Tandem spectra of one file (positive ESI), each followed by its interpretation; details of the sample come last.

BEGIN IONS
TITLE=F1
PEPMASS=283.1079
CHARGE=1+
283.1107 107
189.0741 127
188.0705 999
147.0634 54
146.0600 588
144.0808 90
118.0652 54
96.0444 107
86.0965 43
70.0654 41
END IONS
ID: Composition C16H15N2O3+; not identified further. Estimated probability 0.94. tR 115 s.
Peaks: 283.1107 precursor; 188.0705 C11H10NO2+ (loss of C5H5NO); 146.0600 C9H8NO+ (loss of C7H7NO2); 144.0808 C10H10N+ (loss of C6H5NO3); 118.0652 C8H8N+ (loss of C8H7NO3); 96.0444 C5H6NO+ (loss of C11H9NO2); 70.0654 C4H8N+
Possible structures for C16H15N2O3 [M]+ (probability): O=C(O)C(Cc1c[nH]c2ccccc12)[n+]1cccc(O)c1 (in silico) 0.23; none of these 0.77

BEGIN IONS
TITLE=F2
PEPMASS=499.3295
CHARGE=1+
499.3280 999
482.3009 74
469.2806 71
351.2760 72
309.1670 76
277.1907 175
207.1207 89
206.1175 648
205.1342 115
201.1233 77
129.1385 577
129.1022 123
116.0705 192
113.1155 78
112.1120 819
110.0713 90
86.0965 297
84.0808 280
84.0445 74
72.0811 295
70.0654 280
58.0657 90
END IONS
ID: C28H43N4O4+; most likely C28H42N4O4 as [M+H]+. No structure assigned. Estimated probability 0.97. tR 118 s.
Peaks: 499.3280 precursor; 482.3009 C28H40N3O4+ (loss of NH3); 469.2806 C26H37N4O4+ (loss of C2H6); 351.2760 C19H35N4O2+ (loss of C9H8O2); 277.1907 C16H25N2O2+; 206.1175 C12H16NO2+; 205.1342 C12H17N2O+; 201.1233 C9H17N2O3+; 129.1385 C7H17N2+; 129.1022 C6H13N2O+; 116.0705 C5H10NO2+; 112.1120 C7H14N+; 110.0713 C5H8N3+; 86.0965 C5H12N+; 84.0808 C5H10N+; 84.0445 C4H6NO+; 72.0811 C4H10N+; 70.0654 C4H8N+; 58.0657 C3H8N+
Possible structures for C28H42N4O4 [M+H]+ (probability): O=C(CCc1ccccc1O)NCCCNCCCCNCCCNC(=O)CCc1ccccc1O 0.21; NCCCNCCCCN(CCCNC(=O)CCc1ccc(O)cc1)C(=O)CCc1ccc(O)cc1 (in silico) 0.03; none of these 0.76

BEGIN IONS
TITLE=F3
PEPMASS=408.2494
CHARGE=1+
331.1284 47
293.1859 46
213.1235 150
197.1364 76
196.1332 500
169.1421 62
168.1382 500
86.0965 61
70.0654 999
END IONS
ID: C21H34N3O5+; most likely C21H33N3O5 as [M+H]+. No structure assigned. Estimated probability 0.97. tR 179 s.
Peaks: 293.1859 C16H25N2O3+ (loss of C5H9NO2); 213.1235 C10H17N2O3+ (loss of C11H17NO2); 196.1332 C11H18NO2+; 168.1382 C10H18NO+; 86.0965 C5H12N+; 70.0654 C4H8N+
Possible structures for C21H33N3O5 [M+H]+ (probability): CC(C)CCC(=O)N1CCCC1C(=O)N1CCCC1C(=O)N1CCCC1C(=O)O (in silico) 0.20; none of these 0.80

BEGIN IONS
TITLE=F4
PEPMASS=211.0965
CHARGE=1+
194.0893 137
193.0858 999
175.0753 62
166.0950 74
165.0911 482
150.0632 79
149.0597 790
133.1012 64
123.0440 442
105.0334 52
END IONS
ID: C11H15O4+; most likely C11H14O4 as [M+H]+. No structure assigned. Estimated probability 0.99. tR 141 s.
Peaks: 193.0858 C11H13O3+ (loss of H2O); 175.0753 C11H11O2+ (loss of 2 H2O); 165.0911 C10H13O2+ (loss of CH2O2); 149.0597 C9H9O2+ (loss of C2H6O2); 133.1012 C10H13+ (loss of CH2O4); 123.0440 C7H7O2+ (loss of C4H8O2); 105.0334 C7H5O+ (loss of C4H10O3)
Possible structures for C11H14O4 [M+H]+ (probability): O=C(O)CCCCc1cc(O)cc(O)c1 0.42; 5-34DiHydroxyPhenylValeric acid, O=C(O)CCCCc1ccc(O)c(O)c1 0.08; none of these 0.50

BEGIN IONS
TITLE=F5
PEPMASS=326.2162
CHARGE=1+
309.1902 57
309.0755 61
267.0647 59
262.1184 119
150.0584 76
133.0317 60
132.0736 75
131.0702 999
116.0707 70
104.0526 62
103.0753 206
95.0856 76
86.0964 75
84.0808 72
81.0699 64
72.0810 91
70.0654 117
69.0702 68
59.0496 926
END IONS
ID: C14H32NO7+; most likely C14H28O7 as [M+NH4]+. No structure assigned. Estimated probability 0.97. tR 160 s.
Peaks: 309.1902 C14H29O7+ (loss of NH3); 131.0702 C6H11O3+ (loss of C8H21NO4); 103.0753 C5H11O2+; 95.0856 C7H11+; 81.0699 C6H9+; 69.0702 C5H9+; 59.0496 C3H7O+

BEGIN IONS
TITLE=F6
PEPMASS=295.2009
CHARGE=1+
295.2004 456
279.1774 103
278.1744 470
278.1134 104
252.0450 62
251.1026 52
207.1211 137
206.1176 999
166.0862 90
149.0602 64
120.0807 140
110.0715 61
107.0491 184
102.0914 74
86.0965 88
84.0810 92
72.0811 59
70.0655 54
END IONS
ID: Composition C16H27N2O3+; not identified further. Estimated probability 0.99. tR 95 s.
Peaks: 295.2004 precursor; 278.1744 C16H24NO3+ (loss of NH3); 206.1176 C12H16NO2+ (loss of C4H11NO); 166.0862 C9H12NO2+ (loss of C7H15NO); 149.0602 C9H9O2+ (loss of C7H18N2O); 120.0807 C8H10N+ (loss of C8H17NO3); 107.0491 C7H7O+ (loss of C9H20N2O2); 102.0914 C5H12NO+ (loss of C11H15NO2); 86.0965 C5H12N+; 84.0810 C5H10N+; 72.0811 C4H10N+; 70.0655 C4H8N+

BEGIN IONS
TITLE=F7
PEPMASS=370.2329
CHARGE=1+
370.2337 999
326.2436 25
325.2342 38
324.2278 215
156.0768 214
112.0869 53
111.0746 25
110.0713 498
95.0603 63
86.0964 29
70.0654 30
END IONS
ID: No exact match. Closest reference: a known compound, CCCCCCCCCCCC(=O)NC(Cc1c[nH]cn1)C(=O)O ([M+H]+ 338.2438), shifted by +31.9898 (+O2). So [M+H]+ of C18H31N3O5. Reads as two more oxygens. The formula is firmer than the structure. tR 125 s.
Peaks: 370.2337 precursor; 324.2278 C17H30N3O3+ (loss of CH2O2); 156.0768 C6H10N3O2+; 112.0869 C5H10N3+; 110.0713 C5H8N3+; 95.0603 C5H7N2+

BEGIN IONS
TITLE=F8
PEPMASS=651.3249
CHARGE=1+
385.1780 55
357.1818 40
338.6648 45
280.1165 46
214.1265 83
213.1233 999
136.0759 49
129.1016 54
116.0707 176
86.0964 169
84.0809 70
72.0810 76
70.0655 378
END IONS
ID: C31H47N4O11+; most likely C31H46N4O11 as [M+H]+. No structure assigned. Estimated probability 0.97. tR 113 s.
Peaks: 385.1780 C21H25N2O5+; 357.1818 C20H25N2O4+; 213.1233 C10H17N2O3+; 136.0759 C8H10NO+; 129.1016 C6H13N2O+; 116.0707 C5H10NO2+; 86.0964 C5H12N+; 84.0809 C5H10N+; 72.0810 C4H10N+; 70.0655 C4H8N+

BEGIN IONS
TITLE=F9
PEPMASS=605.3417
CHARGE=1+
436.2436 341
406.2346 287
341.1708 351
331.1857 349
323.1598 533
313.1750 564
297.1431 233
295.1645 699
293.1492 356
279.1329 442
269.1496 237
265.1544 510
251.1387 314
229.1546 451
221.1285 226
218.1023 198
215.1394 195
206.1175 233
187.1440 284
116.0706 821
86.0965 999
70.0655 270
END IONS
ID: C27H49N4O11+; most likely C27H48N4O11 as [M+H]+. No structure assigned. Class: Carboxylic acids and derivatives. Estimated probability 0.92. tR 138 s.
Peaks: 406.2346 C23H34O6+•; 341.1708 C16H25N2O6+; 331.1857 C15H27N2O6+; 323.1598 C16H23N2O5+; 313.1750 C15H25N2O5+; 297.1431 C14H21N2O5+; 295.1645 C15H23N2O4+; 293.1492 C15H21N2O4+; 279.1329 C14H19N2O4+; 269.1496 C13H21N2O4+; 265.1544 C14H21N2O3+; 251.1387 C13H19N2O3+; 229.1546 C11H21N2O3+; 221.1285 C12H17N2O2+; 218.1023 C9H16NO5+; 215.1394 C10H19N2O3+; 206.1175 C12H16NO2+; 187.1440 C9H19N2O2+; 116.0706 C5H10NO2+; 86.0965 C5H12N+; 70.0655 C4H8N+

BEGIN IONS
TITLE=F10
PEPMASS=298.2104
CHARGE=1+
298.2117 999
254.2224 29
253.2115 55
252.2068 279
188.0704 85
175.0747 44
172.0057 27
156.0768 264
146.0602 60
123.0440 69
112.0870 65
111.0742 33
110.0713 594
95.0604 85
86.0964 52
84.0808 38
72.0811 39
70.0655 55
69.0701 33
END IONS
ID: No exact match. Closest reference: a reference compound, CCCCCCCCC(=O)NC(Cc1c[nH]cn1)C(=O)O ([M+H]+ 296.1969), shifted by +2.0157 (+H2). Ion C15H28N3O3+, neutral C15H27N3O3. The formula is firmer than the structure. tR 125 s.
Peaks: 298.2117 precursor; 254.2224 C14H28N3O+ (loss of CO2); 252.2068 C14H26N3O+ (loss of CH2O2); 156.0768 C6H10N3O2+ (loss of C9H18O); 112.0870 C5H10N3+ (loss of C10H18O3); 110.0713 C5H8N3+ (loss of C10H20O3); 95.0604 C5H7N2+; 86.0964 C5H12N+; 84.0808 C5H10N+; 72.0811 C4H10N+; 70.0655 C4H8N+

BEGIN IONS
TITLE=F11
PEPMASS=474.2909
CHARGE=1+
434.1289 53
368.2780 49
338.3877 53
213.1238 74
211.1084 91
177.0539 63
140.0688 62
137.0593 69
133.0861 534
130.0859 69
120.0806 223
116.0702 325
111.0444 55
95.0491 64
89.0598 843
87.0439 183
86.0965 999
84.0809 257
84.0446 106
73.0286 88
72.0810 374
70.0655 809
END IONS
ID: Composition C20H44NO11+; not identified further. Estimated probability 0.93. tR 160 s.
Peaks: 177.0539 C10H9O3+; 137.0593 C8H9O2+; 133.0861 C6H13O3+; 111.0444 C6H7O2+; 95.0491 C6H7O+; 89.0598 C4H9O2+; 87.0439 C4H7O2+; 73.0286 C3H5O2+

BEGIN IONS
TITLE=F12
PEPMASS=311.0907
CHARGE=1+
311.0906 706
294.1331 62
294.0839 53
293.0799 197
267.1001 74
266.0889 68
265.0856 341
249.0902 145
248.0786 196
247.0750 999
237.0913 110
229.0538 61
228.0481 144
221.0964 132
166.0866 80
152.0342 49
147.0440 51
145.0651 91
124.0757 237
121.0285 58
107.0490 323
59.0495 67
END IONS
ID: Composition C18H15O5+; not identified further. Estimated probability 0.96. tR 161 s.
Peaks: 311.0906 precursor; 293.0799 C18H13O4+ (loss of H2O); 267.1001 C17H15O3+ (loss of CO2); 265.0856 C17H13O3+ (loss of CH2O2); 249.0902 C17H13O2+ (loss of CH2O3); 247.0750 C17H11O2+ (loss of CH2O2 + H2O); 237.0913 C16H13O2+ (loss of C2H2O3); 221.0964 C16H13O+ (loss of C2H2O4); 147.0440 C9H7O2+ (loss of C9H8O3); 145.0651 C10H9O+ (loss of C8H6O4); 121.0285 C7H5O2+ (loss of C11H10O3); 107.0490 C7H7O+; 59.0495 C3H7O+

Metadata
Organism or sample type: Mus musculus
MS platform: Q Exactive
Strain: C57BL/6N
Material: feces
Method: C18 UHPLC, Q Exactive, positive mode
Dataset: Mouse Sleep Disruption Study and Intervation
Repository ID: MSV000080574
